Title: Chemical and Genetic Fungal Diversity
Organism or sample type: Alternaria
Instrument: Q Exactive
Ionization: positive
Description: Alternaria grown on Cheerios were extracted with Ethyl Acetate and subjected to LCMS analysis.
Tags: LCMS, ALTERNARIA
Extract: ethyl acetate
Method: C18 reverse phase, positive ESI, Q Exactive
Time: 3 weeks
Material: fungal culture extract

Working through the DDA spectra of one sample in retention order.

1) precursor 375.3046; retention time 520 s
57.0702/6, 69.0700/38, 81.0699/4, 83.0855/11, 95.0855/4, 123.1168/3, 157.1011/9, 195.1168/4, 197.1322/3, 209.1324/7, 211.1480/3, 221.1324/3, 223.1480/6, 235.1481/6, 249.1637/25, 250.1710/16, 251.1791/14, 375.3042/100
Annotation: Composition C28H39+; not identified further.
Peak assignments: m/z 57.0702 C4H9+; m/z 69.0700 C5H9+; m/z 81.0699 C6H9+; m/z 83.0855 C6H11+; m/z 95.0855 C7H11+; m/z 123.1168 C9H15+; m/z 157.1011 C12H13+; m/z 195.1168 C15H15+; m/z 197.1322 C15H17+; m/z 209.1324 C16H17+; m/z 211.1480 C16H19+; m/z 221.1324 C17H17+; m/z 223.1480 C17H19+; m/z 235.1481 C18H19+; m/z 249.1637 C19H21+; m/z 250.1710 C19H22+•; m/z 251.1791 C19H23+; m/z 375.3042 C28H39+ (precursor)

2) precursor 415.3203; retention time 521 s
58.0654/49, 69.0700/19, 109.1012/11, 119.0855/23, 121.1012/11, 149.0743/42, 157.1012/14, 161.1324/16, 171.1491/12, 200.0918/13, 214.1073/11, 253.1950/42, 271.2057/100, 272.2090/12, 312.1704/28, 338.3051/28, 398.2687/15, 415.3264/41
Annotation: C27H43O3+; most likely C27H42O3 as [M+H]+. No structure assigned.
Peak assignments: m/z 69.0700 C5H9+; m/z 109.1012 C8H13+; m/z 119.0855 C9H11+; m/z 121.1012 C9H13+; m/z 157.1012 C12H13+; m/z 161.1324 C12H17+; m/z 253.1950 C19H25+; m/z 271.2057 C19H27O+
Possible structures for C27H42O3 [M+H]+ (probability): 3beta-HYDROXYISOALLOSPIROST-9(11)-ENE, CC1CCC2(OC1)OC1CC3C4CCC5CC(O)CCC5(C)C4=CCC3(C)C1C2C (0.22); not listed (0.78)

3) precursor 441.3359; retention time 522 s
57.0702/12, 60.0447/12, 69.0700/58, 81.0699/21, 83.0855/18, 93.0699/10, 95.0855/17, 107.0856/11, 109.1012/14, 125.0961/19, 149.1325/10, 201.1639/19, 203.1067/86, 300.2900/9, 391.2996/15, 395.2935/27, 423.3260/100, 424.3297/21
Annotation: Composition C29H45O3+; not identified further.
Peak assignments: m/z 57.0702 C4H9+; m/z 69.0700 C5H9+; m/z 81.0699 C6H9+; m/z 83.0855 C6H11+; m/z 93.0699 C7H9+; m/z 95.0855 C7H11+; m/z 107.0856 C8H11+; m/z 109.1012 C8H13+; m/z 125.0961 C8H13O+; m/z 149.1325 C11H17+; m/z 201.1639 C15H21+; m/z 203.1067 C13H15O2+; m/z 391.2996 C28H39O+; m/z 395.2935 C27H39O2+; m/z 423.3260 C29H43O2+

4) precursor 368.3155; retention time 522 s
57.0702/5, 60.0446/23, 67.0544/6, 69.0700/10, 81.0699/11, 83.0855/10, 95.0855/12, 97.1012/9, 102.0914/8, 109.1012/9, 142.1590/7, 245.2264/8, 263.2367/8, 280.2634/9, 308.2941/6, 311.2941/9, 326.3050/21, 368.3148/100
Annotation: C22H42NO3+; most likely C22H41NO3 as [M+H]+. No structure assigned.
Peak assignments: m/z 57.0702 C4H9+; m/z 60.0446 C2H6NO+; m/z 67.0544 C5H7+; m/z 69.0700 C5H9+; m/z 81.0699 C6H9+; m/z 83.0855 C6H11+; m/z 95.0855 C7H11+; m/z 97.1012 C7H13+; m/z 102.0914 C5H12NO+; m/z 109.1012 C8H13+; m/z 142.1590 C9H20N+; m/z 263.2367 C18H31O+; m/z 280.2634 C18H34NO+; m/z 308.2941 C20H38NO+; m/z 311.2941 C20H39O2+; m/z 326.3050 C20H40NO2+; m/z 368.3148 C22H42NO3+ (precursor)

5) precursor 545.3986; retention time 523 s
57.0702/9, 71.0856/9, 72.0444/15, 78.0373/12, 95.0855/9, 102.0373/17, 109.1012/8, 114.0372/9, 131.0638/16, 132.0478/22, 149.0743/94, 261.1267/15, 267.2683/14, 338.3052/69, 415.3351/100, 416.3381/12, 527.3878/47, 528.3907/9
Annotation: C29H57N2O5S+; most likely C29H56N2O5S as [M+H]+. No structure assigned.
Peak assignments: m/z 57.0702 C4H9+; m/z 71.0856 C5H11+; m/z 72.0444 C3H6NO+; m/z 78.0373 C2H8NS+; m/z 95.0855 C7H11+; m/z 102.0373 C4H8NS+; m/z 109.1012 C8H13+; m/z 114.0372 C5H8NS+; m/z 131.0638 C5H11N2S+; m/z 132.0478 C5H10NOS+; m/z 149.0743 C5H13N2OS+; m/z 267.2683 C18H35O+; m/z 338.3052 C21H40NO2+; m/z 415.3351 C23H47N2O2S+; m/z 527.3878 C29H55N2O4S+
Possible structures for C29H56N2O5S [M+H]+ (probability): CCCCCCCCCCCCCCCCCC(=O)SCCNC(=O)CCNC(=O)C(O)C(C)(C)CO (in silico) (0.21); not listed (0.79)
